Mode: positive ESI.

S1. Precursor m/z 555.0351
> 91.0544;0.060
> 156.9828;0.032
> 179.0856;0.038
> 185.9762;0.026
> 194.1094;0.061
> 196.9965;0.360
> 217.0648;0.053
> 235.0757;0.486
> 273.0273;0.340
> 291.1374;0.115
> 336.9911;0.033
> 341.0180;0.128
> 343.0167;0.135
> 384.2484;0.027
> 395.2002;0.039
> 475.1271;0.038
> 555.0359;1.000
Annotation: Unknown. RT 11.9 min.

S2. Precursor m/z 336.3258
> 81.0702;0.941 (C6H9+)
> 83.0858;0.570 (C6H11+)
> 93.0700;0.213 (C7H9+)
> 95.0856;1.000 (C7H11+)
> 97.1014;0.452 (C7H13+)
> 107.0856;0.194 (C8H11+)
> 109.1013;0.635 (C8H13+)
> 111.1171;0.182 (C8H15+)
> 114.0914;0.141 (C6H12NO+)
> 119.0856;0.160 (C9H11+)
> 121.1013;0.343 (C9H13+)
> 123.1170;0.345 (C9H15+)
> 133.1012;0.277 (C10H13+)
> 135.1170;0.278 (C10H15+)
> 137.1324;0.135 (C10H17+)
> 147.1170;0.225 (C11H15+)
> 149.1327;0.159 (C11H17+)
> 161.1326;0.197 (C12H17+)
> 175.1481;0.171 (C13H19+)
> 301.2886;0.456 (C22H37+)
> 319.2997;0.785 (C22H39O+)
> 336.3270;0.365 (C22H42NO+ precursor)
Annotation: C22H42NO+; most likely C22H41NO as [M+H]+. No structure assigned. Confidence 0.95. RT 11.8 min.

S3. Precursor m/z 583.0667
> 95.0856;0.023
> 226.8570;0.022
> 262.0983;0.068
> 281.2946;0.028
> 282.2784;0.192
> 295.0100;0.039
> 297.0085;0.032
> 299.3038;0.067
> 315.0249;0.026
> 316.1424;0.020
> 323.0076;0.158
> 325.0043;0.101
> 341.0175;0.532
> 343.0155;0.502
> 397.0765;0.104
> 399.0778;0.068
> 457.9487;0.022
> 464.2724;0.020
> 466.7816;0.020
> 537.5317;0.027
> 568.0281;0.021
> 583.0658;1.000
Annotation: Unknown. RT 11.9 min.

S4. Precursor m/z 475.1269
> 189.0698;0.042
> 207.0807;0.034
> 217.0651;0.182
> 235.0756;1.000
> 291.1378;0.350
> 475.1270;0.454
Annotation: Unassigned. RT 11.5 min.

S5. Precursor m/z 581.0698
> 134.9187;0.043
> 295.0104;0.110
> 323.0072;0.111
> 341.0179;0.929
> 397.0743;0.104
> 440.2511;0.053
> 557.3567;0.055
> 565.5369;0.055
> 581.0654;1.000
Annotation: No annotation. RT 12.0 min.

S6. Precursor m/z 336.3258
> 81.0702;0.827 (C6H9+)
> 83.0857;0.557 (C6H11+)
> 93.0700;0.196 (C7H9+)
> 95.0857;1.000 (C7H11+)
> 97.0650;0.136 (C6H9O+)
> 97.1013;0.539 (C7H13+)
> 107.0856;0.186 (C8H11+)
> 109.1013;0.624 (C8H13+)
> 111.1168;0.163 (C8H15+)
> 114.0914;0.159 (C6H12NO+)
> 119.0858;0.169 (C9H11+)
> 121.1012;0.235 (C9H13+)
> 123.1170;0.304 (C9H15+)
> 133.1011;0.244 (C10H13+)
> 135.1169;0.244 (C10H15+)
> 137.1325;0.142 (C10H17+)
> 147.1172;0.177 (C11H15+)
> 149.1330;0.180 (C11H17+)
> 161.1328;0.176 (C12H17+)
> 301.2885;0.570 (C22H37+)
> 319.2995;0.933 (C22H39O+)
> 336.3266;0.650 (C22H42NO+ precursor)
Annotation: Composition C22H42NO+; not identified further. Confidence 0.99. RT 12.0 min.

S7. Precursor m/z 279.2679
> 81.0700;0.027 (C6H9+)
> 85.1013;0.028 (C6H13+)
> 95.0855;0.050 (C7H11+)
> 97.0648;0.031 (C6H9O+)
> 97.1012;0.012 (C7H13+)
> 107.0856;0.030 (C8H11+)
> 109.1012;0.030 (C8H13+)
> 111.0806;0.036 (C7H11O+)
> 121.1011;0.037 (C9H13+)
> 123.1169;0.027 (C9H15+)
> 125.0960;0.088 (C8H13O+)
> 135.1167;0.026 (C10H15+)
> 139.1119;0.238 (C9H15O+)
> 149.0236;0.060
> 153.1275;0.059 (C10H17O+)
> 167.1432;0.096 (C11H19O+)
> 181.1586;0.039 (C12H21O+)
> 195.1749;0.059 (C13H23O+)
> 209.1899;0.078 (C14H25O+)
> 223.2060;0.093 (C15H27O+)
> 237.2215;0.120 (C16H29O+)
> 279.2678;1.000 (C19H35O+ precursor)
Annotation: Composition C19H35O+; not identified further. Confidence 0.98. RT 11.6 min.

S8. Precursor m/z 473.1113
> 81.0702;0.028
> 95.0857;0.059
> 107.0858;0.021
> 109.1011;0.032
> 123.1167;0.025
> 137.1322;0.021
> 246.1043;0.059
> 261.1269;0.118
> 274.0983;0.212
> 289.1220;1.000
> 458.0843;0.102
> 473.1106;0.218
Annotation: Not annotated. RT 11.6 min.

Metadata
Source given for the study: environmental samples
MS platform: Q-Exactive
Preparation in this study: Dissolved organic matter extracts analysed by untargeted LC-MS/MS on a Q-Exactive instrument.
Run details: method: Q-Exactive LC-MS/MS; material: seawater dissolved organic matter extract
Title: DOM Scripps Pier - 02162016
